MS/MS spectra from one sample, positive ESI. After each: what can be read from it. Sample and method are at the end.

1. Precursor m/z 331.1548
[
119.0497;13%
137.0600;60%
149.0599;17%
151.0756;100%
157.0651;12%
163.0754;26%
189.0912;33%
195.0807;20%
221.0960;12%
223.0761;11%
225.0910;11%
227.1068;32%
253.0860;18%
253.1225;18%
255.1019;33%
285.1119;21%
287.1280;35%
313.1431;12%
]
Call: Composition C19H23O5+; not identified further. Estimated probability 1.00. It comes off at 263 s.
Peak assignments: 287.1280 C17H19O4+ (C2H4O lost); 255.1019 C16H15O3+ (C3H8O2 lost); 253.1225 C17H17O2+ (C2H6O3 lost); 253.0860 C16H13O3+ (C3H10O2 lost); 227.1068 C15H15O2+; 225.0910 C15H13O2+; 221.0960 C16H13O+; 195.0807 C14H11O+; 189.0912 C12H13O2+; 163.0754 C10H11O2+; 157.0651 C11H9O+; 151.0756 C9H11O2+; 149.0599 C9H9O2+; 137.0600 C8H9O2+; 119.0497 C8H7O+

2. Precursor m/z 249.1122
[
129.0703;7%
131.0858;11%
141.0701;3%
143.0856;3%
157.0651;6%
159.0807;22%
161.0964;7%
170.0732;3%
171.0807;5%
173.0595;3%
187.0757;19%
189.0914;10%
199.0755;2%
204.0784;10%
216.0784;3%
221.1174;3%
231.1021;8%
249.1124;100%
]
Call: Composition C14H17O4+; not identified further. Estimated probability 1.00. It comes off at 263 s.
Peak assignments: 249.1124 C14H17O4+ (precursor); 231.1021 C14H15O3+ (H2O lost); 221.1174 C13H17O3+ (CO lost); 216.0784 C13H12O3+•; 204.0784 C12H12O3+•; 199.0755 C13H11O2+ (CH6O2 lost); 189.0914 C12H13O2+ (C2H4O2 lost); 187.0757 C12H11O2+ (C2H6O2 lost); 173.0595 C11H9O2+ (C3H8O2 lost); 171.0807 C12H11O+ (C2H6O3 lost); 170.0732 C12H10O+•; 161.0964 C11H13O+ (C3H4O3 lost); 159.0807 C11H11O+ (C3H6O3 lost); 157.0651 C11H9O+ (C3H8O3 lost); 143.0856 C11H11+; 141.0701 C11H9+; 131.0858 C10H11+; 129.0703 C10H9+

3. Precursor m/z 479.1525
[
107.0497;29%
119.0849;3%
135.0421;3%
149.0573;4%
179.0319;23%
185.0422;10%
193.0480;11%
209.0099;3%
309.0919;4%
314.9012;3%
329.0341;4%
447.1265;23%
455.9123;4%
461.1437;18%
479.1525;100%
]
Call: Likely formula C21H28O11 ([M+Na]+, ion C21H28NaO11+). Estimated probability 0.97. It comes off at 264 s.
Peak assignments: 479.1525 C21H28NaO11+ (precursor); 461.1437 C21H26NaO10+ (H2O lost); 447.1265 C20H24NaO10+ (CH4O lost); 193.0480 C8H10NaO4+; 185.0422 C6H10NaO5+; 179.0319 C7H8NaO4+; 149.0573 C7H10NaO2+; 135.0421 C6H8NaO2+; 107.0497 C7H7O+

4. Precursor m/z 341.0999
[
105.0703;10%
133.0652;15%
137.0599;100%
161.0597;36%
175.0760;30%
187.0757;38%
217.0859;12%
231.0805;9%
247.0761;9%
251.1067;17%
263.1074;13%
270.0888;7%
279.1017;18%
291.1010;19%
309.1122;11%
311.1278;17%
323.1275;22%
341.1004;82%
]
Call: Likely formula C17H18O6 ([M+Na]+, ion C17H18NaO6+). This ion alone may not settle the call. Estimated probability 0.93. It comes off at 267 s.
Peak assignments: 341.1004 C17H18NaO6+ (precursor); 247.0761 C17H11O2+ (H7NaO4 lost); 217.0859 C13H13O3+; 187.0757 C12H11O2+; 175.0760 C11H11O2+; 161.0597 C10H9O2+; 137.0599 C8H9O2+; 133.0652 C9H9O+; 105.0703 C8H9+

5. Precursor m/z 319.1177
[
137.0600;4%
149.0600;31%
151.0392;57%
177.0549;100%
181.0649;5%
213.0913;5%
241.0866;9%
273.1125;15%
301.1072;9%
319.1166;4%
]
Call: Likely formula C17H18O6 ([M+H]+, ion C17H19O6+). Estimated probability 1.00. It comes off at 268 s.
Peak assignments: 319.1166 C17H19O6+ (precursor); 301.1072 C17H17O5+ (H2O lost); 273.1125 C16H17O4+ (CH2O2 lost); 241.0866 C15H13O3+ (C2H6O3 lost); 213.0913 C14H13O2+; 181.0649 C13H9O+; 177.0549 C10H9O3+; 151.0392 C8H7O3+; 149.0600 C9H9O2+
Chance of each structure for C17H18O6 [M+H]+: COc1cc(C(=O)C(CO)c2ccc(O)c(OC)c2)ccc1O (0.41); Erone, COc1cc(C(=O)C(CO)Oc2ccccc2OC)ccc1O (0.18); COc1ccc(C(=O)C(O)Cc2ccc(O)c(OC)c2)c(O)c1 (0.07); COc1ccc(O)c(C(=O)C(CO)c2ccc(OC)c(O)c2)c1 (0.04); not listed (0.30)

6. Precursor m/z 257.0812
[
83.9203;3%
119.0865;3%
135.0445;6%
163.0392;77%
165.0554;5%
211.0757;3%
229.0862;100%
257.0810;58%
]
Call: Composition C15H13O4+; not identified further. Estimated probability 1.00. It comes off at 277 s.
Peak assignments: 257.0810 C15H13O4+ (precursor); 229.0862 C14H13O3+ (CO lost); 165.0554 C9H9O3+ (C6H4O lost); 163.0392 C9H7O3+ (C6H6O lost); 135.0445 C8H7O2+

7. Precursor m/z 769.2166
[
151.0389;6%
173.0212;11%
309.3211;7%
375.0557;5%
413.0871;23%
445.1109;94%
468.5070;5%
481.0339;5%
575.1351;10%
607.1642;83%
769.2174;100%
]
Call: Likely formula C32H42O20 ([M+Na]+, ion C32H42NaO20+). Estimated probability 0.94. It comes off at 278 s.
Peak assignments: 769.2174 C32H42NaO20+ (precursor); 607.1642 C26H32NaO15+; 481.0339 C12H17O20+; 445.1109 C20H22NaO10+; 375.0557 C12H16NaO12+; 173.0212 C8H6NaO3+; 151.0389 C8H7O3+
Chance of each structure for C32H42O20 [M+Na]+: COC(=O)CC1C(C(=O)OC)=COC(OC2OC(CO)C(O)C(O)C2O)C1=CCOC(=O)c1ccc(OC2OC(CO)C(O)C(O)C2O)c(OC)c1 (in silico) (0.18); not listed (0.82)

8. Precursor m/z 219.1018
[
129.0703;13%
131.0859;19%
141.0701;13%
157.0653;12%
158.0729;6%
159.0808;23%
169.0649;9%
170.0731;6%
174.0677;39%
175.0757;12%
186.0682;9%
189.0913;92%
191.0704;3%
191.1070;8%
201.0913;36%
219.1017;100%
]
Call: Composition C13H15O3+; not identified further. Estimated probability 1.00. It comes off at 281 s.
Peak assignments: 219.1017 C13H15O3+ (precursor); 201.0913 C13H13O2+ (H2O lost); 191.1070 C12H15O2+ (CO lost); 189.0913 C12H13O2+ (CH2O lost); 175.0757 C11H11O2+ (C2H4O lost); 174.0677 C11H10O2+•; 169.0649 C12H9O+ (CH6O2 lost); 159.0808 C11H11O+ (C2H4O2 lost); 157.0653 C11H9O+ (C2H6O2 lost); 141.0701 C11H9+ (C2H6O3 lost); 131.0859 C10H11+ (C3H4O3 lost); 129.0703 C10H9+ (C3H6O3 lost)

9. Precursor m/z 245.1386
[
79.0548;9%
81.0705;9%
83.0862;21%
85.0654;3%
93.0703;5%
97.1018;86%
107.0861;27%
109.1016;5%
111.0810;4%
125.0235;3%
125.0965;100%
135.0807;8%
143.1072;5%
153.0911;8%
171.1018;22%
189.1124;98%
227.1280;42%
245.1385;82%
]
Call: Composition C12H21O5+; not identified further. Estimated probability 0.99. It comes off at 281 s.
Peak assignments: 245.1385 C12H21O5+ (precursor); 227.1280 C12H19O4+ (H2O lost); 189.1124 C9H17O4+ (C3H4O lost); 171.1018 C9H15O3+ (C3H6O2 lost); 153.0911 C9H13O2+ (C3H8O3 lost); 143.1072 C8H15O2+; 135.0807 C9H11O+; 125.0965 C8H13O+; 111.0810 C7H11O+; 109.1016 C8H13+; 107.0861 C8H11+; 97.1018 C7H13+; 93.0703 C7H9+; 83.0862 C6H11+; 81.0705 C6H9+; 79.0548 C6H7+

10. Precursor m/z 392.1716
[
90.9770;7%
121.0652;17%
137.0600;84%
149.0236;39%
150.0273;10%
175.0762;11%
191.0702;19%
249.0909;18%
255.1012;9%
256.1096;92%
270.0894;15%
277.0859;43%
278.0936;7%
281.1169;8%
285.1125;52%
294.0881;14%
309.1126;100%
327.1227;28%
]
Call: Likely formula C20H22O7 ([M+NH4]+, ion C20H26NO7+). Estimated probability 0.94. It comes off at 283 s.
Peak assignments: 309.1126 C19H17O4+ (CH9NO3 lost); 285.1125 C17H17O4+; 277.0859 C18H13O3+; 270.0894 C16H14O4+•; 256.1096 C16H16O3+•; 249.0909 C17H13O2+; 191.0702 C11H11O3+; 175.0762 C11H11O2+; 149.0236 C8H5O3+; 137.0600 C8H9O2+; 121.0652 C8H9O+

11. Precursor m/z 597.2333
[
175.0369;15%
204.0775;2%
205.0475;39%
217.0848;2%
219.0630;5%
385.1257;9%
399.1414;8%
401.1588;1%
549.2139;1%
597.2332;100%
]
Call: Likely formula C30H38O11 ([M+Na]+, ion C30H38NaO11+). Likely class: Dibenzylbutane lignans. Estimated probability 0.93. It comes off at 283 s.
Peak assignments: 597.2332 C30H38NaO11+ (precursor); 399.1414 C20H24NaO7+; 219.0630 C10H12NaO4+; 217.0848 C11H14NaO3+; 205.0475 C9H10NaO4+; 175.0369 C8H8NaO3+

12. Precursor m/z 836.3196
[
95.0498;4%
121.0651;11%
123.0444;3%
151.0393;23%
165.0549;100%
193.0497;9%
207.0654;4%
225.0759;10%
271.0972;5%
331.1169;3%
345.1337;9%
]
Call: Likely formula C36H50O21 ([M+NH4]+, ion C36H54NO21+). Likely class: Prenol lipids. Estimated probability 0.97. It comes off at 284 s.
Peak assignments: 345.1337 C19H21O6+; 271.0972 C16H15O4+; 225.0759 C11H13O5+; 207.0654 C11H11O4+; 193.0497 C10H9O4+; 165.0549 C9H9O3+; 151.0393 C8H7O3+; 121.0651 C8H9O+; 95.0498 C6H7O+

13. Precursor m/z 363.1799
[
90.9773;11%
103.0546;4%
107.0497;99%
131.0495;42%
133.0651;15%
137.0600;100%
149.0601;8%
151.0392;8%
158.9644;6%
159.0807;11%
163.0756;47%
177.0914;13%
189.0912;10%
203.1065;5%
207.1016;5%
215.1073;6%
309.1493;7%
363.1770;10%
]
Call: Likely formula C20H26O6 ([M+H]+, ion C20H27O6+). Estimated probability 0.99. It comes off at 286 s.
Peak assignments: 309.1493 C20H21O3+ (3 H2O lost); 215.1073 C14H15O2+; 207.1016 C12H15O3+; 203.1065 C13H15O2+; 189.0912 C12H13O2+; 177.0914 C11H13O2+; 163.0756 C10H11O2+; 159.0807 C11H11O+; 151.0392 C8H7O3+; 149.0601 C9H9O2+; 137.0600 C8H9O2+; 133.0651 C9H9O+; 131.0495 C9H7O+; 107.0497 C7H7O+; 103.0546 C8H7+

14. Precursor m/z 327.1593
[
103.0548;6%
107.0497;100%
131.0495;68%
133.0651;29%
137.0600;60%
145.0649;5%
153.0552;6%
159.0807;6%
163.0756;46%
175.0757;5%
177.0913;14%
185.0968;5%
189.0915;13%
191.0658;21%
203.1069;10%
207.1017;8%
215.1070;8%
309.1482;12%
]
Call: Level 3: related to the [M+H-H2O]+ ion of Knemolic acid C, O=C(O)c1c(O)cccc1CCCCCCc1ccccc1, with +CH2O2 (+46.0055 Da). Ion formula C20H23O4+. Treat the relationship as a lead only. It comes off at 287 s.
Peak assignments: 215.1070 C14H15O2+; 207.1017 C12H15O3+; 203.1069 C13H15O2+; 189.0915 C12H13O2+; 185.0968 C13H13O+; 177.0913 C11H13O2+; 175.0757 C11H11O2+; 163.0756 C10H11O2+; 159.0807 C11H11O+; 153.0552 C8H9O3+; 145.0649 C10H9O+; 137.0600 C8H9O2+; 133.0651 C9H9O+; 131.0495 C9H7O+; 107.0497 C7H7O+; 103.0548 C8H7+

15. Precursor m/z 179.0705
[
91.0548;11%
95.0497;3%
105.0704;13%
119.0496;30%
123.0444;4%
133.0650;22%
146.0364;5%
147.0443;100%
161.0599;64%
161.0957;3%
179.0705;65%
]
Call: [M+H]+, C10H10O3, COc1cc(C=CC=O)ccc1O, Coniferyl aldehyde [level 2]. It comes off at 289 s.
Peak assignments: 179.0705 C10H11O3+ (precursor); 161.0599 C10H9O2+ (H2O lost); 147.0443 C9H7O2+ coumaroyl acylium; 133.0650 C9H9O+ (CH2O2 lost); 123.0444 C7H7O2+ from *c1ccc(O)c(OC)c1; 119.0496 C8H7O+ (C2H4O2 lost); 105.0704 C8H9+ (C2H2O3 lost); 95.0497 C6H7O+ (C4H4O2 lost); 91.0548 C7H7+ benzyl/tropylium

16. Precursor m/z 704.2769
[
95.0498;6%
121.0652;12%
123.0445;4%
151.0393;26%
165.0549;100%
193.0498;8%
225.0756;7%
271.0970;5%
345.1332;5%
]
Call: C31H42O17, seen as [M+NH4]+. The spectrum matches Nuezhenide, CC=C1C(OC2OC(CO)C(O)C(O)C2O)OC=C(C(=O)OC)C1CC(=O)OCC1OC(OCCc2ccc(O)cc2)C(O)C(O)C1O (MSI level 2). Regioisomers cannot be ruled out by MS2. It comes off at 290 s.
Peak assignments: 225.0756 C11H13O5+; 193.0498 C10H9O4+; 165.0549 C9H9O3+; 151.0393 C8H7O3+; 123.0445 C7H7O2+; 121.0652 C8H9O+

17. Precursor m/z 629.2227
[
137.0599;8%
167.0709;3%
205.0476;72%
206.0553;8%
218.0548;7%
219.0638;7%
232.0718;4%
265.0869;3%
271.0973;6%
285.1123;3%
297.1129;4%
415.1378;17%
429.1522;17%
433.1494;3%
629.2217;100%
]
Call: Likely formula C30H38O13 ([M+Na]+, ion C30H38NaO13+). Estimated probability 0.96. It comes off at 291 s.
Peak assignments: 629.2217 C30H38NaO13+ (precursor); 429.1522 C21H26NaO8+; 415.1378 C20H24NaO8+; 297.1129 C18H17O4+; 285.1123 C17H17O4+; 271.0973 C16H15O4+; 265.0869 C17H13O3+; 219.0638 C10H12NaO4+; 218.0548 C10H11NaO4+•; 206.0553 C9H11NaO4+•; 205.0476 C9H10NaO4+; 137.0599 C8H9O2+
Chance of each structure for C30H38O13 [M+Na]+: COc1cc(C(O)C(CO)Oc2c(OC)cc(C(O)C(CO)Oc3c(OC)cc(CO)cc3OC)cc2OC)ccc1O (in silico) (0.19); not listed (0.81)

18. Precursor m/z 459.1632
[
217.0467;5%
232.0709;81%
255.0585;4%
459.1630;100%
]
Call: Likely formula C22H28O9 ([M+Na]+, ion C22H28NaO9+). Estimated probability 0.96. It comes off at 292 s.
Peak assignments: 459.1630 C22H28NaO9+ (precursor); 232.0709 C11H13NaO4+•
Chance of each structure for C22H28O9 [M+Na]+: COc1cc(C(O)C(CO)Oc2c(OC)cc(C=CCO)cc2OC)cc(OC)c1O (0.49); not listed (0.51)

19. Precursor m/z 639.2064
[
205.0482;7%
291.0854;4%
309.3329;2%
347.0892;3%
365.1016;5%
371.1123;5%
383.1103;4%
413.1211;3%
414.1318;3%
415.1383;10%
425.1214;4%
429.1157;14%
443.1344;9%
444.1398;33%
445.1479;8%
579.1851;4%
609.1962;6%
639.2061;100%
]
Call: Likely formula C31H36O13 ([M+Na]+, ion C31H36NaO13+). Estimated probability 0.98. It comes off at 292 s.
Peak assignments: 639.2061 C31H36NaO13+ (precursor); 609.1962 C30H34NaO12+ (CH2O lost); 579.1851 C29H32NaO11+ (C2H4O2 lost); 445.1479 C21H26NaO9+; 444.1398 C21H25NaO9+•; 443.1344 C23H23O9+; 429.1157 C20H22NaO9+; 425.1214 C21H22NaO8+; 415.1383 C20H24NaO8+; 413.1211 C20H22NaO8+; 383.1103 C19H20NaO7+; 371.1123 C18H20NaO7+; 365.1016 C19H18NaO6+; 347.0892 C19H16NaO5+; 291.0854 C13H16NaO6+; 205.0482 C9H10NaO4+

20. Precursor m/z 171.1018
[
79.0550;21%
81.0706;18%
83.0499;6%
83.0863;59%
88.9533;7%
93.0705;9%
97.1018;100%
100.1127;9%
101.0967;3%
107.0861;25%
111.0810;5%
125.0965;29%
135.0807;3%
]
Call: Composition C9H15O3+; not identified further. Estimated probability 1.00. It comes off at 295 s.
Peak assignments: 125.0965 C8H13O+ (CH2O2 lost); 111.0810 C7H11O+ (C2H4O2 lost); 107.0861 C8H11+ (CH2O2 + H2O lost); 97.1018 C7H13+ (C2H2O3 lost); 93.0705 C7H9+ (C2H6O3 lost); 83.0863 C6H11+ (C3H4O3 lost); 83.0499 C5H7O+ (C4H8O2 lost); 81.0706 C6H9+ (C3H6O3 lost); 79.0550 C6H7+ (C3H8O3 lost)

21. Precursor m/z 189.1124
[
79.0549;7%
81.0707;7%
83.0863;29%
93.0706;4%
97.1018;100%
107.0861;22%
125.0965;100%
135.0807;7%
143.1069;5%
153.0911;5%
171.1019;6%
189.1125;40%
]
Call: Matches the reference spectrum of Azelaic acid. Formula C9H16O4, ion [M+H]+, structure O=C(O)CCCCCCCC(=O)O. Shorthand FA 9:1;O2. Isomers are not excluded. It comes off at 295 s.
Peak assignments: 189.1125 C9H17O4+ (precursor); 171.1019 C9H15O3+ (H2O lost); 153.0911 C9H13O2+ (2 H2O lost); 143.1069 C8H15O2+ (CH2O2 lost); 135.0807 C9H11O+ (3 H2O lost); 125.0965 C8H13O+ (CH2O2 + H2O lost); 107.0861 C8H11+ (CH6O4 lost); 97.1018 C7H13+ (C2H4O4 lost); 93.0706 C7H9+ (C2H8O4 lost); 83.0863 C6H11+; 81.0707 C6H9+; 79.0549 C6H7+

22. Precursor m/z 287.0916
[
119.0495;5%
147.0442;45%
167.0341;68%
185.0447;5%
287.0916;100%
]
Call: Composition C16H15O5+; not identified further. Likely class: Flavonoids. Estimated probability 1.00. It comes off at 301 s.
Peak assignments: 287.0916 C16H15O5+ (precursor); 185.0447 C8H9O5+; 167.0341 C8H7O4+; 147.0442 C9H7O2+; 119.0495 C8H7O+

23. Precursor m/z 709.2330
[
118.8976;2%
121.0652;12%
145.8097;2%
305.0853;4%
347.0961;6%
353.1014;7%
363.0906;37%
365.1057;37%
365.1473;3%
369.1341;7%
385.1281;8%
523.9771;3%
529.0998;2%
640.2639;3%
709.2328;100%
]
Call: C31H42O17, [M+Na]+: Excelside b or an isomer (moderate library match). C1(O)C(O)C(COC2OC(CO)C(O)C(O)C2O)OC(OC2OC=C(C(=O)OC)C(CC(=O)OCCc3ccc(O)cc3)C2=CC)C1O. (Lipids and lipid-like molecules > Prenol lipids). It comes off at 307 s.
Peak assignments: 709.2328 C31H42NaO17+ (precursor); 385.1281 C19H22NaO7+; 369.1341 C21H21O6+; 365.1057 C12H22NaO11+; 363.0906 C12H20NaO11+; 353.1014 C18H18NaO6+; 347.0961 C12H20NaO10+; 305.0853 C10H18NaO9+; 121.0652 C8H9O+

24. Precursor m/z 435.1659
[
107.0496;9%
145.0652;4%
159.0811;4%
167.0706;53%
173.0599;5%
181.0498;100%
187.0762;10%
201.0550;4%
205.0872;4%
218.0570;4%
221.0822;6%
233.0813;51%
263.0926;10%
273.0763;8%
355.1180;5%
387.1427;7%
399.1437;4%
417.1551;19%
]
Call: Likely formula C22H26O9 ([M+H]+, ion C22H27O9+). Likely class: Furanoid lignans. Estimated probability 0.98. It comes off at 310 s.
Peak assignments: 417.1551 C22H25O8+ (H2O lost); 355.1180 C20H19O6+ (C2H8O3 lost); 273.0763 C15H13O5+; 263.0926 C14H15O5+; 233.0813 C13H13O4+; 221.0822 C12H13O4+; 205.0872 C12H13O3+; 187.0762 C12H11O2+; 181.0498 C9H9O4+; 173.0599 C11H9O2+; 167.0706 C9H11O3+; 159.0811 C11H11O+; 107.0496 C7H7O+
Chance of each structure for C22H26O9 [M+H]+: Ciwujiatone, COc1cc(C(=O)C2COC(c3cc(OC)c(O)c(OC)c3)C2CO)cc(OC)c1O (0.45); COc1cc(C2OCC3C2COC3(O)c2cc(OC)c(O)c(OC)c2)cc(OC)c1O (in silico) (0.03); not listed (0.52)

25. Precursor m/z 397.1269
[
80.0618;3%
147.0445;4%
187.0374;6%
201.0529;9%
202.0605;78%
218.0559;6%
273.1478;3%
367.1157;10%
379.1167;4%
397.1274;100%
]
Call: Likely formula C20H22O7 ([M+Na]+, ion C20H22NaO7+). Estimated probability 0.94. It comes off at 311 s.
Peak assignments: 397.1274 C20H22NaO7+ (precursor); 379.1167 C20H20NaO6+ (H2O lost); 367.1157 C19H20NaO6+ (CH2O lost); 202.0605 C10H11NaO3+•; 201.0529 C10H10NaO3+; 187.0374 C9H8NaO3+; 147.0445 C9H7O2+
Chance of each structure for C20H22O7 [M+Na]+: COc1cc(C(=O)C(CO)Oc2ccc(C=CCO)cc2OC)ccc1O (in silico) (0.20); not listed (0.80)

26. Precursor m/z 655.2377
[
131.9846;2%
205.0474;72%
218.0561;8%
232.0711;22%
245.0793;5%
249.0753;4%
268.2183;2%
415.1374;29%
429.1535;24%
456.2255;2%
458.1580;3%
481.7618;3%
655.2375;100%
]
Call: Likely formula C32H40O13 ([M+Na]+, ion C32H40NaO13+). Estimated probability 0.97. It comes off at 315 s.
Peak assignments: 655.2375 C32H40NaO13+ (precursor); 429.1535 C21H26NaO8+; 415.1374 C20H24NaO8+; 245.0793 C12H14NaO4+; 232.0711 C11H13NaO4+•; 218.0561 C10H11NaO4+•; 205.0474 C9H10NaO4+
Chance of each structure for C32H40O13 [M+Na]+: COc1cc(C(O)C(CO)Oc2c(OC)cc(C(O)C(CO)Oc3c(OC)cc(C=CCO)cc3OC)cc2OC)ccc1O (in silico) (0.08); COc1cc(C(O)C(CO)Oc2c(OC)cc(C=CCO)cc2OC)ccc1OC(CO)C(O)c1cc(OC)c(O)c(OC)c1 (in silico) (0.03); not listed (0.89)

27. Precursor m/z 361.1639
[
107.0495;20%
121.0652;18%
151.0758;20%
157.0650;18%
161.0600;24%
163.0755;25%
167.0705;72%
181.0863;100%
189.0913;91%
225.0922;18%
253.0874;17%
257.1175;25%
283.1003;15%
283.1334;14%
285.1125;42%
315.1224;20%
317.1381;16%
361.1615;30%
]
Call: Composition C20H25O6+; not identified further. Estimated probability 1.00. It comes off at 317 s.
Peak assignments: 361.1615 C20H25O6+ (precursor); 285.1125 C17H17O4+ (C3H8O2 lost); 283.1334 C18H19O3+ (C2H6O3 lost); 257.1175 C16H17O3+; 225.0922 C15H13O2+; 189.0913 C12H13O2+; 181.0863 C10H13O3+; 167.0705 C9H11O3+; 163.0755 C10H11O2+; 161.0600 C10H9O2+; 157.0650 C11H9O+; 151.0758 C9H11O2+; 121.0652 C8H9O+; 107.0495 C7H7O+

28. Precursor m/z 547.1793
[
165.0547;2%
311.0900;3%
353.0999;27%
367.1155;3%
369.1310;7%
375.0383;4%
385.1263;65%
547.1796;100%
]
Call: Likely formula C25H32O12 ([M+Na]+, ion C25H32NaO12+). Estimated probability 0.97. It comes off at 320 s.
Peak assignments: 547.1796 C25H32NaO12+ (precursor); 385.1263 C19H22NaO7+; 369.1310 C19H22NaO6+; 367.1155 C19H20NaO6+; 353.0999 C18H18NaO6+; 311.0900 C16H16NaO5+
Chance of each structure for C25H32O12 [M+Na]+: Ligstroside, CC=C1C(OC2OC(CO)C(O)C(O)C2O)OC=C(C(=O)OC)C1CC(=O)OCCc1ccc(O)cc1 (0.50); CC=C1C(OC2OC(CO)C(O)C(O)C2O)OC=C(C(=O)OC)C1CC(=O)Oc1ccccc1CCO (0.04); not listed (0.46)

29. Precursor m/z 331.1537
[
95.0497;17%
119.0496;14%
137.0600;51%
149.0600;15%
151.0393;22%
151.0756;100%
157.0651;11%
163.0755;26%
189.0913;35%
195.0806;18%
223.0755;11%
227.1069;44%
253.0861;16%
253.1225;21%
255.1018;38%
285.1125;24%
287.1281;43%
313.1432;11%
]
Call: Likely formula C19H22O5 ([M+H]+, ion C19H23O5+). Estimated probability 0.94. It comes off at 321 s.
Peak assignments: 287.1281 C17H19O4+ (C2H4O lost); 285.1125 C17H17O4+ (C2H6O lost); 255.1018 C16H15O3+ (C3H8O2 lost); 253.1225 C17H17O2+ (C2H6O3 lost); 253.0861 C16H13O3+ (C3H10O2 lost); 227.1069 C15H15O2+; 195.0806 C14H11O+; 189.0913 C12H13O2+; 163.0755 C10H11O2+; 157.0651 C11H9O+; 151.0756 C9H11O2+; 151.0393 C8H7O3+; 149.0600 C9H9O2+; 137.0600 C8H9O2+; 119.0496 C8H7O+; 95.0497 C6H7O+

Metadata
Organism: Mus musculus
Instrument: Q Exactive
Sample metadata: extract: methanol-water (4:1); material: feces; health: healthy; method: C18 reverse phase, positive ESI, Q Exactive
Data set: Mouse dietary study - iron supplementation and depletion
